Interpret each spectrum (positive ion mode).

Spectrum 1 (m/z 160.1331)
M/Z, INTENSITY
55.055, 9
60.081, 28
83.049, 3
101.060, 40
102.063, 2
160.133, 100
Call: Composition C8H18NO2+; not identified further. RT = 0.3 min.
Peak assignments: 160.133 precursor; 101.060 C5H9O2+ (C3H9N lost); 83.049 C5H7O+ (C3H11NO lost); 60.081 C3H10N+; 55.055 C4H7+

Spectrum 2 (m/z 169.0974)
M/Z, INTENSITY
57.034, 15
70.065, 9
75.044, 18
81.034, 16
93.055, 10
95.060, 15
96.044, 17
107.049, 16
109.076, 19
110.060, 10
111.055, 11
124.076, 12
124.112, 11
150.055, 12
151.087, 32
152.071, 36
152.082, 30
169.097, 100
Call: Composition C8H13N2O2+; not identified further. RT = 0.3 min.
Peak assignments: 169.097 precursor; 152.071 C8H10NO2+ (NH3 lost); 151.087 C8H11N2O+ (H2O lost); 124.076 C7H10NO+ (CH3NO lost); 111.055 C5H7N2O+ (C3H6O lost); 110.060 C6H8NO+ (C2H5NO lost); 109.076 C6H9N2+ (C2H4O2 lost); 107.049 C7H7O+ (CH6N2O lost); 96.044 C5H6NO+ (C3H7NO lost); 95.060 C5H7N2+ (C3H6O2 lost); 81.034 C5H5O+ (C3H8N2O lost); 75.044 C3H7O2+ (C5H6N2 lost); 70.065 C4H8N+ (C4H5NO2 lost); 57.034 C3H5O+

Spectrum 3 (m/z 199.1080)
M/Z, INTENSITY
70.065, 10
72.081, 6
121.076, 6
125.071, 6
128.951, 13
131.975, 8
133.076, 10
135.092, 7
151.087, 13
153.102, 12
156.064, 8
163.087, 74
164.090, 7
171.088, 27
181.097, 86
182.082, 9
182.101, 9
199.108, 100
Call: Likely formula C9H14N2O3 ([M+H]+, ion C9H15N2O3+). RT = 0.4 min.
Peak assignments: 199.108 precursor; 182.082 C9H12NO3+ (NH3 lost); 181.097 C9H13N2O2+ (H2O lost); 163.087 C9H11N2O+ (2 H2O lost); 153.102 C8H13N2O+ (CH2O2 lost); 151.087 C8H11N2O+ (CH4O2 lost); 135.092 C8H11N2+ (CH2O2 + H2O lost); 133.076 C8H9N2+ (CH6O3 lost); 125.071 C6H9N2O+ (C3H6O2 lost); 121.076 C7H9N2+ (C2H6O3 lost); 72.081 C4H10N+; 70.065 C4H8N+
Chance of each structure for C9H14N2O3 [M+H]+: 0.08 2-Methyl-3-(2',3',4'-trihydroxybutyl)pyrazine, Cc1nccnc1CC(O)C(O)CO; 0.04 4-(6-methylpyrazin-2-yl)butane-1,2,3-triol, Cc1cncc(CC(O)C(O)CO)n1; 0.88 something else

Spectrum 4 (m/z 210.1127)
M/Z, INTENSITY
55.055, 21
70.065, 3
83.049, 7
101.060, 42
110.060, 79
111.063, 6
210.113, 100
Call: Composition C11H16NO3+; not identified further. RT = 0.5 min.
Peak assignments: 210.113 precursor; 110.060 C6H8NO+; 101.060 C5H9O2+; 83.049 C5H7O+; 70.065 C4H8N+; 55.055 C4H7+
Chance of each structure for C11H15NO3 [M+H]+: 0.06 5-(4-methyl-2-oxo-1-pyridinyl)pentanoic acid, Cc1ccn(CCCCC(=O)O)c(=O)c1; 0.04 5-(3-methyl-2-oxo-1-pyridinyl)pentanoic acid, Cc1cccn(CCCCC(=O)O)c1=O; 0.90 something else

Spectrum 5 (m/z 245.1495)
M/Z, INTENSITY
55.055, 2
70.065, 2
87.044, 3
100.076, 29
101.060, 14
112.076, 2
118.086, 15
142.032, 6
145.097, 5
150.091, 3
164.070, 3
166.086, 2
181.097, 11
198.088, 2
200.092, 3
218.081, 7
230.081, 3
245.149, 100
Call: Composition C11H21N2O4+; not identified further. RT = 0.5 min.
Peak assignments: 245.149 precursor; 200.092 C9H14NO4+ (C2H7N lost); 181.097 C9H13N2O2+ (C2H8O2 lost); 166.086 C9H12NO2+ (C2H9NO2 lost); 164.070 C9H10NO2+ (C2H11NO2 lost); 150.091 C9H12NO+ (C2H9NO3 lost); 145.097 C6H13N2O2+; 118.086 C5H12NO2+; 112.076 C6H10NO+; 101.060 C5H9O2+; 100.076 C5H10NO+; 87.044 C4H7O2+; 70.065 C4H8N+; 55.055 C4H7+

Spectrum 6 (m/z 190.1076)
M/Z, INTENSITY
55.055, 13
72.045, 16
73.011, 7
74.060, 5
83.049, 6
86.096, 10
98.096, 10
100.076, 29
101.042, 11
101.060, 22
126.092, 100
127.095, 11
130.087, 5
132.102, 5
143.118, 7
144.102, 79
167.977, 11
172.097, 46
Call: Composition C8H16NO4+; not identified further. Likely class: Carboxylic acids and derivatives. RT = 0.6 min.
Peak assignments: 172.097 C8H14NO3+ (H2O lost); 144.102 C7H14NO2+ (CH2O2 lost); 132.102 C6H14NO2+ (C2H2O2 lost); 130.087 C6H12NO2+ (C2H4O2 lost); 126.092 C7H12NO+ (CH2O2 + H2O lost); 101.060 C5H9O2+ (C3H7NO2 lost); 100.076 C5H10NO+ (C3H6O3 lost); 98.096 C6H12N+ (C2H4O4 lost); 86.096 C5H12N+; 83.049 C5H7O+; 74.060 C3H8NO+; 72.045 C3H6NO+; 55.055 C4H7+

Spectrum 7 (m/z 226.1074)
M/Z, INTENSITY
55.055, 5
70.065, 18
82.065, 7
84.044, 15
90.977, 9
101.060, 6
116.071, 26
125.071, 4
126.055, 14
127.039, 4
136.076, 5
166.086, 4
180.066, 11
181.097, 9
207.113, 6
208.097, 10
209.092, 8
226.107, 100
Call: Composition C11H16NO4+; not identified further. RT = 0.6 min.
Peak assignments: 226.107 precursor; 208.097 C11H14NO3+ (H2O lost); 180.066 C9H10NO3+ (C2H6O lost); 166.086 C9H12NO2+ (C2H4O2 lost); 136.076 C8H10NO+ (C3H6O3 lost); 127.039 C6H7O3+ (C5H9NO lost); 126.055 C6H8NO2+; 116.071 C5H10NO2+; 101.060 C5H9O2+; 84.044 C4H6NO+; 82.065 C5H8N+; 70.065 C4H8N+; 55.055 C4H7+

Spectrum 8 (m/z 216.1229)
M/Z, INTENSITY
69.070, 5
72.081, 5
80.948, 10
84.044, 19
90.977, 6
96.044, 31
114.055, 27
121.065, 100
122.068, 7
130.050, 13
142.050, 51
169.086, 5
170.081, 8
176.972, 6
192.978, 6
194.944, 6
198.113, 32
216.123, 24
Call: Likely formula C10H17NO4 ([M+H]+, ion C10H18NO4+). RT = 0.9 min.
Peak assignments: 216.123 precursor; 198.113 C10H16NO3+ (H2O lost); 170.081 C8H12NO3+ (C2H6O lost); 169.086 C9H13O3+ (CH5NO lost); 142.050 C6H8NO3+ (C4H10O lost); 130.050 C5H8NO3+ (C5H10O lost); 121.065 C8H9O+ (C2H9NO3 lost); 114.055 C5H8NO2+; 96.044 C5H6NO+; 84.044 C4H6NO+; 72.081 C4H10N+; 69.070 C5H9+
Chance of each structure for C10H17NO4 [M+H]+: 0.42 CC(C)(O)CCN1C(=O)CCC1C(=O)O; 0.58 something else

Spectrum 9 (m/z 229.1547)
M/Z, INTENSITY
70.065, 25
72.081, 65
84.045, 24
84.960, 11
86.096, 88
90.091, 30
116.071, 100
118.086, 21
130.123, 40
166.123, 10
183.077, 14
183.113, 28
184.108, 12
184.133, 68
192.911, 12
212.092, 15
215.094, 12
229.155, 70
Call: Likely formula C11H20N2O3 ([M+H]+, ion C11H21N2O3+). Likely class: Carboxylic acids and derivatives. RT = 0.9 min.
Peak assignments: 229.155 precursor; 184.133 C10H18NO2+ (CH3NO lost); 183.113 C9H15N2O2+ (C2H6O lost); 166.123 C10H16NO+ (CH5NO2 lost); 130.123 C7H16NO+ (C4H5NO2 lost); 118.086 C5H12NO2+; 116.071 C5H10NO2+; 90.091 C4H12NO+; 86.096 C5H12N+; 84.045 C4H6NO+; 72.081 C4H10N+; 70.065 C4H8N+
Chance of each structure for C11H20N2O3 [M+H]+: 0.14 Leucylproline, CC(C)CC(N)C(=O)N1CCCC1C(=O)O; 0.86 something else

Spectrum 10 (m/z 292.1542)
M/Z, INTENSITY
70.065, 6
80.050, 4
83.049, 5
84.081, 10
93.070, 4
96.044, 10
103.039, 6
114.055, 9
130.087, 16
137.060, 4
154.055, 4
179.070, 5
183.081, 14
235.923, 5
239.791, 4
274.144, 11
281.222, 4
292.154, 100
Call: Composition C16H22NO4+; not identified further. Likely class: Prenol lipids. RT = 1.1 min.
Peak assignments: 292.154 precursor; 274.144 C16H20NO3+ (H2O lost); 183.081 C13H11O+; 179.070 C10H11O3+; 137.060 C8H9O2+; 130.087 C6H12NO2+; 114.055 C5H8NO2+; 103.039 C4H7O3+; 96.044 C5H6NO+; 93.070 C7H9+; 84.081 C5H10N+; 83.049 C5H7O+; 80.050 C5H6N+; 70.065 C4H8N+
Chance of each structure for C16H21NO4 [M+H]+: 0.41 Befunolol, CC(=O)c1cc2cccc(OCC(O)CNC(C)C)c2o1; 0.59 something else

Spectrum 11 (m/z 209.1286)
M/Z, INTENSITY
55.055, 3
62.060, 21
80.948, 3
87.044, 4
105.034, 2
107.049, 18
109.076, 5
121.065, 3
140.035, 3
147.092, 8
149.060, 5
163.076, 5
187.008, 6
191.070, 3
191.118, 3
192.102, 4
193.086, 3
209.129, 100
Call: Composition C11H17N2O2+; not identified further. RT = 1.2 min.
Peak assignments: 209.129 precursor; 192.102 C11H14NO2+ (NH3 lost); 191.118 C11H15N2O+ (H2O lost); 163.076 C10H11O2+ (CH6N2 lost); 149.060 C9H9O2+ (C2H8N2 lost); 147.092 C9H11N2+ (C2H6O2 lost); 121.065 C8H9O+ (C3H8N2O lost); 109.076 C6H9N2+; 107.049 C7H7O+; 105.034 C7H5O+; 87.044 C4H7O2+; 62.060 C2H8NO+; 55.055 C4H7+

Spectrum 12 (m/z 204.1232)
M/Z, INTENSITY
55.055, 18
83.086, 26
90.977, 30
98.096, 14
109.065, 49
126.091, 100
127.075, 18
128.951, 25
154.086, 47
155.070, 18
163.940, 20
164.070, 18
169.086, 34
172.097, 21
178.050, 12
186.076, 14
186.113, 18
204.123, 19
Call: Composition C9H18NO4+; not identified further. RT = 1.4 min.
Peak assignments: 204.123 precursor; 186.113 C9H16NO3+ (H2O lost); 172.097 C8H14NO3+ (CH4O lost); 169.086 C9H13O3+ (H2O + NH3 lost); 155.070 C8H11O3+ (CH7NO lost); 154.086 C8H12NO2+ (CH6O2 lost); 127.075 C7H11O2+ (C2H7NO2 lost); 126.091 C7H12NO+ (C2H6O3 lost); 109.065 C7H9O+ (C2H9NO3 lost); 98.096 C6H12N+; 83.086 C6H11+; 55.055 C4H7+

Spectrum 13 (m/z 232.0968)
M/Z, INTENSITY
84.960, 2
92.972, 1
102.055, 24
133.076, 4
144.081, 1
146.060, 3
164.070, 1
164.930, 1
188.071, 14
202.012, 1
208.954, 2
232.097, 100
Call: Composition C13H14NO3+; not identified further. RT = 1.5 min.
Peak assignments: 232.097 precursor; 188.071 C11H10NO2+ (C2H4O lost); 164.070 C9H10NO2+ (C4H4O lost); 146.060 C9H8NO+ (C4H6O2 lost); 144.081 C10H10N+ (C3H4O3 lost); 102.055 C4H8NO2+

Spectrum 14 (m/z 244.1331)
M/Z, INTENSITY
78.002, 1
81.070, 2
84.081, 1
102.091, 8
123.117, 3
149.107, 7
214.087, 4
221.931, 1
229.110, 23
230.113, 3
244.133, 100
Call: Composition C15H18NO2+; not identified further. RT = 1.6 min.
Peak assignments: 244.133 precursor; 229.110 C14H15NO2+•; 214.087 C13H12NO2+ (C2H6 lost); 123.117 C9H15+; 102.091 C5H12NO+; 84.081 C5H10N+; 81.070 C6H9+
Chance of each structure for C15H17NO2 [M+H]+: 0.13 4-methoxy-N-(4-methoxyphenyl)-N-methylaniline, COc1ccc(N(C)c2ccc(OC)cc2)cc1; 0.87 something else

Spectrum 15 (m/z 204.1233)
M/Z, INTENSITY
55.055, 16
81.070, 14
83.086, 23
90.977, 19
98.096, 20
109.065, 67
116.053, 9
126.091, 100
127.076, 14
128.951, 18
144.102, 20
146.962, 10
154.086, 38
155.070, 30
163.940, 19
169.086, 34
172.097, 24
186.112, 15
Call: Composition C9H18NO4+; not identified further. RT = 1.7 min.
Peak assignments: 186.112 C9H16NO3+ (H2O lost); 172.097 C8H14NO3+ (CH4O lost); 169.086 C9H13O3+ (H2O + NH3 lost); 155.070 C8H11O3+ (CH7NO lost); 154.086 C8H12NO2+ (CH6O2 lost); 144.102 C7H14NO2+ (C2H4O2 lost); 127.076 C7H11O2+ (C2H7NO2 lost); 126.091 C7H12NO+ (C2H6O3 lost); 109.065 C7H9O+ (C2H9NO3 lost); 98.096 C6H12N+; 83.086 C6H11+; 81.070 C6H9+; 55.055 C4H7+

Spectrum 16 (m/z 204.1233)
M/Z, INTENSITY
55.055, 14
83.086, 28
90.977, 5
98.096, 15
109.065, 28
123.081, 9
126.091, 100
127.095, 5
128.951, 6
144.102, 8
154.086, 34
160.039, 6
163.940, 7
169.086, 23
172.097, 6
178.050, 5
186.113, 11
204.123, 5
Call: Composition C9H18NO4+; not identified further. RT = 2.0 min.
Peak assignments: 204.123 precursor; 186.113 C9H16NO3+ (H2O lost); 172.097 C8H14NO3+ (CH4O lost); 169.086 C9H13O3+ (H2O + NH3 lost); 154.086 C8H12NO2+ (CH6O2 lost); 144.102 C7H14NO2+ (C2H4O2 lost); 126.091 C7H12NO+ (C2H6O3 lost); 123.081 C8H11O+ (CH7NO3 lost); 109.065 C7H9O+ (C2H9NO3 lost); 98.096 C6H12N+; 83.086 C6H11+; 55.055 C4H7+

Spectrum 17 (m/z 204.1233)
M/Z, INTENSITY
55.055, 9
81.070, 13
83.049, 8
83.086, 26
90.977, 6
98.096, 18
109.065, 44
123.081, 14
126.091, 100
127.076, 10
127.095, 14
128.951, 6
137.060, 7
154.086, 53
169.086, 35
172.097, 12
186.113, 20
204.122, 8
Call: Composition C9H18NO4+; not identified further. RT = 2.2 min.
Peak assignments: 204.122 precursor; 186.113 C9H16NO3+ (H2O lost); 172.097 C8H14NO3+ (CH4O lost); 169.086 C9H13O3+ (H2O + NH3 lost); 154.086 C8H12NO2+ (CH6O2 lost); 137.060 C8H9O2+ (CH9NO2 lost); 127.076 C7H11O2+ (C2H7NO2 lost); 126.091 C7H12NO+ (C2H6O3 lost); 123.081 C8H11O+ (CH7NO3 lost); 109.065 C7H9O+ (C2H9NO3 lost); 98.096 C6H12N+; 83.086 C6H11+; 83.049 C5H7O+; 81.070 C6H9+; 55.055 C4H7+

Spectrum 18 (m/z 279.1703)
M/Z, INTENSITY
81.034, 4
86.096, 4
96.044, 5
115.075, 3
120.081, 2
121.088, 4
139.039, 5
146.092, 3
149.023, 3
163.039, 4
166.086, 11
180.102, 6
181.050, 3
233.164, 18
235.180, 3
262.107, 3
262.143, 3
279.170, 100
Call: Likely formula C15H22N2O3 ([M+H]+, ion C15H23N2O3+). RT = 2.2 min.
Peak assignments: 279.170 precursor; 235.180 C14H23N2O+ (CO2 lost); 233.164 C14H21N2O+ (CH2O2 lost); 180.102 C10H14NO2+ (C5H9NO lost); 166.086 C9H12NO2+; 163.039 C9H7O3+; 149.023 C8H5O3+; 139.039 C7H7O3+; 121.088 C8H11N+•; 120.081 C8H10N+; 115.075 C6H11O2+; 96.044 C5H6NO+; 86.096 C5H12N+; 81.034 C5H5O+

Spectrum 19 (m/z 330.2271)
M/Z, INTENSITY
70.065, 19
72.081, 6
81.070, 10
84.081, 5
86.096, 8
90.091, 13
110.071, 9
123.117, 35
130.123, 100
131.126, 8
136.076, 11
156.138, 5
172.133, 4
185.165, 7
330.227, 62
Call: Likely formula C17H31NO5 ([M+H]+, ion C17H32NO5+). RT = 2.4 min.
Peak assignments: 330.227 precursor; 172.133 C9H18NO2+; 156.138 C9H18NO+; 136.076 C8H10NO+; 130.123 C7H16NO+; 123.117 C9H15+; 90.091 C4H12NO+; 86.096 C5H12N+; 84.081 C5H10N+; 81.070 C6H9+; 72.081 C4H10N+; 70.065 C4H8N+

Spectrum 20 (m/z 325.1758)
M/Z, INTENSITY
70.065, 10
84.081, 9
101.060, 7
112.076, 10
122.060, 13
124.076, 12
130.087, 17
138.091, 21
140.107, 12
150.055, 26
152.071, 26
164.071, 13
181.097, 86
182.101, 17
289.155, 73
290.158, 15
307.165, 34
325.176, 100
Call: Best ion formula, uncertain: C16H25N2O5+. RT = 2.4 min.
Peak assignments: 325.176 precursor; 307.165 C16H23N2O4+ (H2O lost); 289.155 C16H21N2O3+ (2 H2O lost); 181.097 C9H13N2O2+; 164.071 C9H10NO2+; 152.071 C8H10NO2+; 150.055 C8H8NO2+; 140.107 C8H14NO+; 138.091 C8H12NO+; 130.087 C6H12NO2+; 124.076 C7H10NO+; 122.060 C7H8NO+; 112.076 C6H10NO+; 101.060 C5H9O2+; 84.081 C5H10N+; 70.065 C4H8N+

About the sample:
Source: Homo sapiens
Mass spectrometer: Q Exactive
Preparation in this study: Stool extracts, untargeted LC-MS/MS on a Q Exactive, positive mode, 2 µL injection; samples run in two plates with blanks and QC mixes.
Method: positive mode, Q Exactive
Clinical group: schizophrenia
Material: stool
Dataset: Schizophrenia and aging study
Keywords: Metabolomics, Stool, LC/MS
